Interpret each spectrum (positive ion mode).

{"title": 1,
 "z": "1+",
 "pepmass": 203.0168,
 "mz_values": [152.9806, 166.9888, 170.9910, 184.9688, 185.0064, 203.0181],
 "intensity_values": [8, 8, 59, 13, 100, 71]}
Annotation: Likely formula C5H8O7 ([M+Na]+, ion C5H8NaO7+). Elutes at 24.0 min.
Assigned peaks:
- 203.0181: C5H8NaO7+ (precursor)
- 185.0064: C5H6NaO6+ (H2O lost)
- 170.9910: C4H4NaO6+ (CH4O lost)
Structure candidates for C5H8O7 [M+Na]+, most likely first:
- COC(O)(C(=O)O)C(O)C(=O)O (in silico): 13%
- COC(=O)C(O)C(O)(O)C(=O)O (in silico): 6%
- not listed: 81%

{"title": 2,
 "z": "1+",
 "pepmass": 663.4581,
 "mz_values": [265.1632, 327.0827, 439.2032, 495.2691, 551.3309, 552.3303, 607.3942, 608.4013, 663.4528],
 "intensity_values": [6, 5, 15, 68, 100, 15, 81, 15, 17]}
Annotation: Tris(2,4-di-tert-butylphenyl)phosphate, C42H63O4P, [M+H]+, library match (level 2). SMILES CC(C)(C)c1ccc(OP(=O)(Oc2ccc(C(C)(C)C)cc2C(C)(C)C)Oc2ccc(C(C)(C)C)cc2C(C)(C)C)c(C(C)(C)C)c1. Compound class: Organic phosphoric acids and derivatives. Elutes at 17.0 min.
Assigned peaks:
- 663.4528: C42H64O4P+ (precursor)
- 608.4013: C38H57O4P+•
- 607.3942: C38H56O4P+ (C4H8 lost)
- 551.3309: C34H48O4P+ (C8H16 lost)
- 495.2691: C30H40O4P+ (C12H24 lost)
- 439.2032: C26H32O4P+

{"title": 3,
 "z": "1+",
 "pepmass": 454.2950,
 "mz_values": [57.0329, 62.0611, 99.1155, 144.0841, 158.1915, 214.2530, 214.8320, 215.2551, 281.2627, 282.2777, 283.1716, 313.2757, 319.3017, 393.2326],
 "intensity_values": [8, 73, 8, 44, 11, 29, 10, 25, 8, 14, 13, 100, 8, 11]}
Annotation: Fragments are those of a lysophosphatidylethanolamine. Mass fits LPE 16:0, C21H44NO7P, as [M+H]+. Branching and the place of the chain on the backbone are not determined. Elutes at 17.5 min.
Assigned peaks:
- 313.2757: C19H37O3+ (C2H8NO4P lost)
- 282.2777: C18H36NO+ (C3H9O6P lost)
- 214.2530: C14H32N+
- 158.1915: C10H24N+
- 62.0611: C2H8NO+
- 57.0329: C3H5O+

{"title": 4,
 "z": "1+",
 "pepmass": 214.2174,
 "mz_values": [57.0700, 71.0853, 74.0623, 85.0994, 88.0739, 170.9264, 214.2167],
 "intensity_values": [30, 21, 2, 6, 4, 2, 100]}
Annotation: The ion is C13H28NO+. Elutes at 16.7 min.
Assigned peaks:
- 214.2167: C13H28NO+ (precursor)
- 71.0853: C5H11+ (C8H17NO lost)
- 57.0700: C4H9+ (C9H19NO lost)

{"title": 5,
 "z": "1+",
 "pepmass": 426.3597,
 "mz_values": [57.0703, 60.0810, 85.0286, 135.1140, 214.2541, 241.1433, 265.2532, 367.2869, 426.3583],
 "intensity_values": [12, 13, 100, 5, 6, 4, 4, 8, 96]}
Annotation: acylcarnitine; CAR 18:1; C25H47NO4; [M+H]+. Double-bond position and branching are not determined. Elutes at 16.2 min.
Assigned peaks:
- 426.3583: C25H48NO4+ (precursor)
- 367.2869: C22H39O4+ (C3H9N lost)
- 265.2532: C18H33O+ (C7H15NO3 lost)
- 241.1433: C13H21O4+ (C12H27N lost)
- 214.2541: C14H32N+
- 85.0286: C4H5O2+
- 60.0810: C3H10N+
- 57.0703: C4H9+

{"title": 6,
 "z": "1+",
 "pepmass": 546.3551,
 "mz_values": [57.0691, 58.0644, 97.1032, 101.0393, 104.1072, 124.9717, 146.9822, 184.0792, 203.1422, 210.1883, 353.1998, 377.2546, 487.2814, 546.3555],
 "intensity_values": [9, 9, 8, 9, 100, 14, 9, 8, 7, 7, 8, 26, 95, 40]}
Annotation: [M+Na]+ of PC O-18:0, C26H54NO7P. Elutes at 16.9 min.
Assigned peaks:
- 546.3555: C26H54NNaO7P+ (precursor)
- 487.2814: C23H45NaO7P+ (C3H9N lost)
- 146.9822: C2H5NaO4P+
- 104.1072: C5H14NO+
- 101.0393: C8H5+
- 58.0644: C3H8N+
- 57.0691: C4H9+

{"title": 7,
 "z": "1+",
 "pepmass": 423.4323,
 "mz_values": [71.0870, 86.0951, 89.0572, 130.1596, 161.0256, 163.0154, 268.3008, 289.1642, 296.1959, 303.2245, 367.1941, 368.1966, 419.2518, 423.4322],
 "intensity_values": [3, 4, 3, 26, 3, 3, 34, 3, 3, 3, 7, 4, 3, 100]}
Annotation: Likely formula C27H54N2O ([M+H]+, ion C27H55N2O+). Elutes at 17.7 min.
Assigned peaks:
- 423.4322: C27H55N2O+ (precursor)
- 268.3008: C18H38N+ (C9H17NO lost)
- 130.1596: C8H20N+
Structure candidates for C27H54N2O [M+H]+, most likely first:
- CCCCCCCCC=CCCCCCCCCNC(=O)NCCCCCCCC (in silico): 21%
- not listed: 79%

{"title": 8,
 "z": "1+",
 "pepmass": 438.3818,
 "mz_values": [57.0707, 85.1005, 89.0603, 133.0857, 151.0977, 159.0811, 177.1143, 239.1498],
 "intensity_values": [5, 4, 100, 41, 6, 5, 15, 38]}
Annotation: Likely formula C23H48O6 ([M+NH4]+, ion C23H52NO6+). Class: Organooxygen compounds. Elutes at 17.8 min.
Assigned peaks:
- 239.1498: C10H23O6+ (C13H29N lost)
- 151.0977: C6H15O4+
- 85.1005: C6H13+
- 57.0707: C4H9+
Structure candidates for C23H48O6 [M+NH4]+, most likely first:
- 2-[2-[2-[2-(2-tridecoxyethoxy)ethoxy]ethoxy]ethoxy]ethanol, CCCCCCCCCCCCCOCCOCCOCCOCCOCCO: 22%
- CCCCCCCCCCCC(C)OCCOCCOCCOCCOCCO (in silico): 5%
- not listed: 73%

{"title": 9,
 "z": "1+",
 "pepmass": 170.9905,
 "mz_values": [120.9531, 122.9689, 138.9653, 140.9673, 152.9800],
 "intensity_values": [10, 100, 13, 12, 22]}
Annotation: The ion is C4H4NaO6+. May be an in-source fragment. Elutes at 24.1 min.
Assigned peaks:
- 152.9800: C4H2NaO5+ (H2O lost)
- 122.9689: C3NaO4+ (CH4O2 lost)

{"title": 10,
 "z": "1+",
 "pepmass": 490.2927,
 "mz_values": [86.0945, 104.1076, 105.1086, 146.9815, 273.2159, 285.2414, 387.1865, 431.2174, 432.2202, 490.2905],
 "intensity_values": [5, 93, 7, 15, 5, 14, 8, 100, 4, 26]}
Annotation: [M+Na]+ of LPC 14:0, C22H46NO7P; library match, given at the level the spectrum supports. (lysophosphatidylcholine). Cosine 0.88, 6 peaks. Elutes at 16.7 min.
Assigned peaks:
- 490.2905: C22H46NNaO7P+ (precursor)
- 431.2174: C19H37NaO7P+ (C3H9N lost)
- 285.2414: C17H33O3+
- 146.9815: C2H5NaO4P+
- 104.1076: C5H14NO+

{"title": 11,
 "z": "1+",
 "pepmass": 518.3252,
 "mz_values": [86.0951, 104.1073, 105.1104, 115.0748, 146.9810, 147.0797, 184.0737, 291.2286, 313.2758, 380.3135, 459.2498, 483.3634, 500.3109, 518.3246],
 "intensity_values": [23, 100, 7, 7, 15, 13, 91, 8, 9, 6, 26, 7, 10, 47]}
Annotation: The ion is C24H50NNaO7P+. Class: Glycerophospholipids. Elutes at 16.8 min.
Assigned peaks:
- 518.3246: C24H50NNaO7P+ (precursor)
- 500.3109: C24H48NNaO6P+ (H2O lost)
- 459.2498: C21H41NaO7P+ (C3H9N lost)
- 380.3135: C21H43NNaO3+ (C3H7O4P lost)
- 313.2758: C19H37O3+
- 291.2286: C17H32NaO2+
- 147.0797: C10H11O+
- 146.9810: C2H5NaO4P+
- 115.0748: C6H11O2+
- 104.1073: C5H14NO+

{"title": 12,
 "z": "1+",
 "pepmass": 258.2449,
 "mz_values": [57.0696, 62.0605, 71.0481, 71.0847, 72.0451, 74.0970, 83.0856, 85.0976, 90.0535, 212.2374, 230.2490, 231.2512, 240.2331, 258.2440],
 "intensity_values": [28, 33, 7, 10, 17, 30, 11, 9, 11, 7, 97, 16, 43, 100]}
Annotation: Likely formula C15H31NO2 ([M+H]+, ion C15H32NO2+). Elutes at 16.5 min.
Assigned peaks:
- 258.2440: C15H32NO2+ (precursor)
- 240.2331: C15H30NO+ (H2O lost)
- 230.2490: C14H32NO+ (CO lost)
- 212.2374: C14H30N+ (CH2O2 lost)
- 83.0856: C6H11+ (C9H21NO2 lost)
- 74.0970: C4H12N+ (C11H20O2 lost)
- 72.0451: C3H6NO+ (C12H26O lost)
- 71.0847: C5H11+ (C10H21NO2 lost)
- 71.0481: C4H7O+ (C11H25NO lost)
- 62.0605: C2H8NO+ (C13H24O lost)
- 57.0696: C4H9+
Structure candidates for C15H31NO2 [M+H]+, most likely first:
- CCCCCCCCCCCCN(C=O)CCO (in silico): 20%
- not listed: 80%

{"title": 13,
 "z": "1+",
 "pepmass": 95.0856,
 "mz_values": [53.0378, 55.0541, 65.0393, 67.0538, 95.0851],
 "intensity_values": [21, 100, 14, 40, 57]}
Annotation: The ion is C7H11+. Elutes at 16.2 min.
Assigned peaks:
- 95.0851: C7H11+ (precursor)
- 67.0538: C5H7+ (C2H4 lost)
- 65.0393: C5H5+ (C2H6 lost)
- 55.0541: C4H7+ (C3H4 lost)
- 53.0378: C4H5+ (C3H6 lost)

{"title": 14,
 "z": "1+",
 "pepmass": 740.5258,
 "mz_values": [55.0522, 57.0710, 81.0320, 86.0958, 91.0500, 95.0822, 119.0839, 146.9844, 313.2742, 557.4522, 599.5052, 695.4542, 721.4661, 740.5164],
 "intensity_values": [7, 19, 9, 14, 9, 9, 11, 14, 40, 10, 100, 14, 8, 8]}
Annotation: The ion is C41H75NO8P+. Class: Glycerophospholipids. Elutes at 16.7 min.
Assigned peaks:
- 740.5164: C41H75NO8P+ (precursor)
- 599.5052: C39H67O4+ (C2H8NO4P lost)
- 313.2742: C19H37O3+
- 146.9844: C4H4O4P+
- 86.0958: C5H12N+
- 57.0710: C4H9+

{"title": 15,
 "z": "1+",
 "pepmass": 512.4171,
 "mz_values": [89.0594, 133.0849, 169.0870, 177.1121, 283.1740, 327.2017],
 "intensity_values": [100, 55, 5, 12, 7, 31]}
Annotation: Likely formula C26H54O8 ([M+NH4]+, ion C26H58NO8+). Class: Organooxygen compounds. Elutes at 17.3 min.
Assigned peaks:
- 327.2017: C14H31O8+ (C12H27N lost)
- 283.1740: C12H27O7+
- 177.1121: C8H17O4+
- 169.0870: C9H13O3+
- 89.0594: C4H9O2+
Structure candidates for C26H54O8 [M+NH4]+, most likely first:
- Dodecylheptaglycol, CCCCCCCCCCCCOCCOCCOCCOCCOCCOCCOCCO: 30%
- CCCCCCCCCCC(C)OCCOCCOCCOCCOCCOCCOCCO (in silico): 5%
- not listed: 65%

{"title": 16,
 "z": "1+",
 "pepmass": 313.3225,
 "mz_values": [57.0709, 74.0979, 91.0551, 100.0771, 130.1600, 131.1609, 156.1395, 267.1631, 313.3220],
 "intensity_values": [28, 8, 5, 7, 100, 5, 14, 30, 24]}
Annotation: Likely formula C19H40N2O ([M+H]+, ion C19H41N2O+). Class: Organic carbonic acids and derivatives. Elutes at 17.8 min.
Assigned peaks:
- 313.3220: C19H41N2O+ (precursor)
- 156.1395: C9H18NO+ (C10H23N lost)
- 130.1600: C8H20N+ (C11H21NO lost)
- 91.0551: C7H7+
- 57.0709: C4H9+
Structure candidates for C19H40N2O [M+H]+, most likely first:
- 1,1-dibutyl-3-decylurea, CCCCCCCCCCNC(=O)N(CCCC)CCCC: 28%
- not listed: 72%

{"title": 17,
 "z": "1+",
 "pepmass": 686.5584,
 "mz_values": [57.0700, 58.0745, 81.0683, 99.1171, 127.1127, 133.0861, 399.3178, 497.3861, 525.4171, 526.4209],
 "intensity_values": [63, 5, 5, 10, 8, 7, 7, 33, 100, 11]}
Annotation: Likely formula C39H72O8 ([M+NH4]+, ion C39H76NO8+). Elutes at 17.4 min.
Assigned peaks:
- 525.4171: C31H57O6+ (C8H19NO2 lost)
- 497.3861: C29H53O6+ (C10H23NO2 lost)
- 127.1127: C8H15O+
- 99.1171: C7H15+
- 57.0700: C4H9+
Structure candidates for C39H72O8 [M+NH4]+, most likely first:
- CCCCCCCCCC(=O)OCC(COC(=O)C(CC)CCCC)(COC(=O)C(CC)CCCC)COC(=O)C(CC)CCCC (in silico): 13%
- not listed: 87%

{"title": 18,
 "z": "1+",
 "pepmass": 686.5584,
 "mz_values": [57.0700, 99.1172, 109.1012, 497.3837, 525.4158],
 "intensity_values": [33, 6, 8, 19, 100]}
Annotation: Likely formula C39H72O8 ([M+NH4]+, ion C39H76NO8+). Elutes at 17.9 min.
Assigned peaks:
- 525.4158: C31H57O6+ (C8H19NO2 lost)
- 497.3837: C29H53O6+ (C10H23NO2 lost)
- 109.1012: C8H13+
- 99.1172: C7H15+
- 57.0700: C4H9+
Structure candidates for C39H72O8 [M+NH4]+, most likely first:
- CCCCCCCCCC(=O)OCC(COC(=O)C(CC)CCCC)(COC(=O)C(CC)CCCC)COC(=O)C(CC)CCCC (in silico): 13%
- not listed: 87%

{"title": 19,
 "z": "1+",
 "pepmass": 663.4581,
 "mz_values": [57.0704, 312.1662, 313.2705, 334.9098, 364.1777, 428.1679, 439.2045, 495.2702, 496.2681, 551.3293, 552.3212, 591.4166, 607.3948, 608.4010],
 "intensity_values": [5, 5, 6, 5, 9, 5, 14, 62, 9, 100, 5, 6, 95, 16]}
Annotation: [M+H]+ of C42H63O4P: Tris(2,4-di-tert-butylphenyl)phosphate, CC(C)(C)c1ccc(OP(=O)(Oc2ccc(C(C)(C)C)cc2C(C)(C)C)Oc2ccc(C(C)(C)C)cc2C(C)(C)C)c(C(C)(C)C)c1, or an isomer much like it. Class: Organic phosphoric acids and derivatives. Elutes at 17.5 min.
Assigned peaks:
- 607.3948: C38H56O4P+ (C4H8 lost)
- 551.3293: C34H48O4P+ (C8H16 lost)
- 495.2702: C30H40O4P+ (C12H24 lost)
- 439.2045: C26H32O4P+
- 57.0704: C4H9+
Structure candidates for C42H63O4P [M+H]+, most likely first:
- Tris(2,4-di-tert-butylphenyl)phosphate, CC(C)(C)c1ccc(OP(=O)(Oc2ccc(C(C)(C)C)cc2C(C)(C)C)Oc2ccc(C(C)(C)C)cc2C(C)(C)C)c(C(C)(C)C)c1: 45%
- not listed: 55%

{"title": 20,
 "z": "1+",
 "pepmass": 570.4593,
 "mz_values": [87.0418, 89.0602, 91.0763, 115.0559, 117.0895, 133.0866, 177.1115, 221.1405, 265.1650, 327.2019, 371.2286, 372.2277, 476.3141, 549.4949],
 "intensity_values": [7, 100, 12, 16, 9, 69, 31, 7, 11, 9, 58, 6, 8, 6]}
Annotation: Likely formula C29H60O9 ([M+NH4]+, ion C29H64NO9+). Class: Organooxygen compounds. Elutes at 17.8 min.
Assigned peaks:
- 371.2286: C16H35O9+ (C13H29N lost)
- 327.2019: C14H31O8+
- 265.1650: C12H25O6+
- 177.1115: C8H17O4+
- 133.0866: C6H13O3+
- 91.0763: C4H11O2+
- 89.0602: C4H9O2+
Structure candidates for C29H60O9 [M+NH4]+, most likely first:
- CCCCCCCCCCCC(C)OCCOCCOCCOCCOCCOCCOCCOCCO: 26%
- CCCCCCCCCCCCCOCCOCCOCCOCCOCCOCCOCCOCCO: 14%
- CCCCCCCCCCC(CC)OCCOCCOCCOCCOCCOCCOCCOCCO (in silico): 4%
- CCCCCCC(CCCCCC)OCCOCCOCCOCCOCCOCCOCCOCCO (in silico): 3%
- not listed: 53%

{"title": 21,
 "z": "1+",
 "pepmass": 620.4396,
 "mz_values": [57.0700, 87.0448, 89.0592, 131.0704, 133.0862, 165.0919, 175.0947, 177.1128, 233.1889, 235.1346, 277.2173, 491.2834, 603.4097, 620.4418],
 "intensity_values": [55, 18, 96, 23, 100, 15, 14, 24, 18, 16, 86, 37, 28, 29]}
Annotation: Likely formula C32H58O10 ([M+NH4]+, ion C32H62NO10+). Elutes at 16.6 min.
Assigned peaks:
- 620.4418: C32H62NO10+ (precursor)
- 603.4097: C32H59O10+ (NH3 lost)
- 491.2834: C24H43O10+ (C8H19N lost)
- 277.2173: C18H29O2+
- 235.1346: C14H19O3+
- 233.1889: C16H25O+
- 177.1128: C8H17O4+
- 165.0919: C10H13O2+
- 133.0862: C6H13O3+
- 131.0704: C6H11O3+
- 89.0592: C4H9O2+
- 87.0448: C4H7O2+
- 57.0700: C4H9+
Structure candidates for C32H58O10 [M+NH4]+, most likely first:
- Igepal CA, CC(C)(C)CC(C)(C)c1ccc(OCCOCCOCCOCCOCCOCCOCCOCCOCCO)cc1: 48%
- CCCCCCCCc1ccc(OCCOCCOCCOCCOCCOCCOCCOCCOCCO)cc1: 10%
- not listed: 42%

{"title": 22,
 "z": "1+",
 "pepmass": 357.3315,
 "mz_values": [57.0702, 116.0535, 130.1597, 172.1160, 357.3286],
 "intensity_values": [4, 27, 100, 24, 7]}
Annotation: Likely formula C21H44N2S ([M+H]+, ion C21H45N2S+). Class: Thioureas. Elutes at 17.4 min.
Assigned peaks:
- 357.3286: C21H45N2S+ (precursor)
- 172.1160: C9H18NS+ (C12H27N lost)
- 130.1597: C8H20N+
- 116.0535: C5H10NS+
- 57.0702: C4H9+
Structure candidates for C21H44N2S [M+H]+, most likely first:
- CCCCCCCCCCCCNC(=S)N(CCCC)CCCC (in silico): 22%
- not listed: 78%

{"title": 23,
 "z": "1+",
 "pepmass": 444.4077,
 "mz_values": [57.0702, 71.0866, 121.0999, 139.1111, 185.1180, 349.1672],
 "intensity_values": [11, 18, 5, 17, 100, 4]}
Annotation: Likely formula C26H50O4 ([M+NH4]+, ion C26H54NO4+). Class: Fatty Acyls. Elutes at 17.2 min.
Assigned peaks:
- 185.1180: C10H17O3+
- 139.1111: C9H15O+
- 71.0866: C5H11+
- 57.0702: C4H9+
Structure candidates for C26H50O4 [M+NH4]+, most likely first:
- bis (2ethylhexyl) sebacate, CCCCC(CC)COC(=O)CCCCCCCCC(=O)OCC(CC)CCCC: 10%
- bis(2,2,4-trimethylpentyl) decanedioate, CC(C)CC(C)(C)COC(=O)CCCCCCCCC(=O)OCC(C)(C)CC(C)C: 3%
- not listed: 87%

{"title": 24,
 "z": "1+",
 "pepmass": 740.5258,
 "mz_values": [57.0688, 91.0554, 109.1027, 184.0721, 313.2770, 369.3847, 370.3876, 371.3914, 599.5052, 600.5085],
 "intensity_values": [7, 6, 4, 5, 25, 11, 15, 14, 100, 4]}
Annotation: The ion is C41H75NO8P+. Class: Glycerophospholipids. Elutes at 17.7 min.
Assigned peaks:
- 599.5052: C39H67O4+ (C2H8NO4P lost)
- 371.3914: C24H51O2+
- 313.2770: C22H35N+•
- 91.0554: C7H7+

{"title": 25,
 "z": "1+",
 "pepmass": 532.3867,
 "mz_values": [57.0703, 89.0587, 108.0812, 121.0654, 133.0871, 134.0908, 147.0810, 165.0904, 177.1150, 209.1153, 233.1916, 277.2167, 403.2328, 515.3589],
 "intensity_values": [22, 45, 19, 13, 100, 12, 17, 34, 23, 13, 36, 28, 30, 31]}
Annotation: The ion is C28H54NO8+. Class: Benzene and substituted derivatives. Elutes at 16.6 min.
Assigned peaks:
- 515.3589: C28H51O8+ (NH3 lost)
- 403.2328: C20H35O8+ (C8H19N lost)
- 277.2167: C18H29O2+
- 233.1916: C16H25O+
- 165.0904: C10H13O2+
- 147.0810: C10H11O+
- 121.0654: C8H9O+
- 57.0703: C4H9+

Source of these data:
Organism: Mus musculus
Mass spectrometer: 6545 Q-TOF LC/MS
Preparation in this study: BALF extracted with chloroform-methanol-water (1:3:1); Agilent 6545 Q-TOF, Poroshell 120 SB-C18 reversed-phase column, positive ESI mode, MS1 threshold 1E4, MS2 1E3.
Health: healthy
Material: bronchoalveolar lavage fluid
Extract: chloroform-methanol-water (1:3:1)
Latitude and longitude as deposited: 40.00 N, 83.02 W
Treatment: no ARDS, untreated
Study: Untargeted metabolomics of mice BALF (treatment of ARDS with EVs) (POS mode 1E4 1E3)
Keywords: BALF, Mouse, ARDS, lung inflammation, Extracellular vesicles
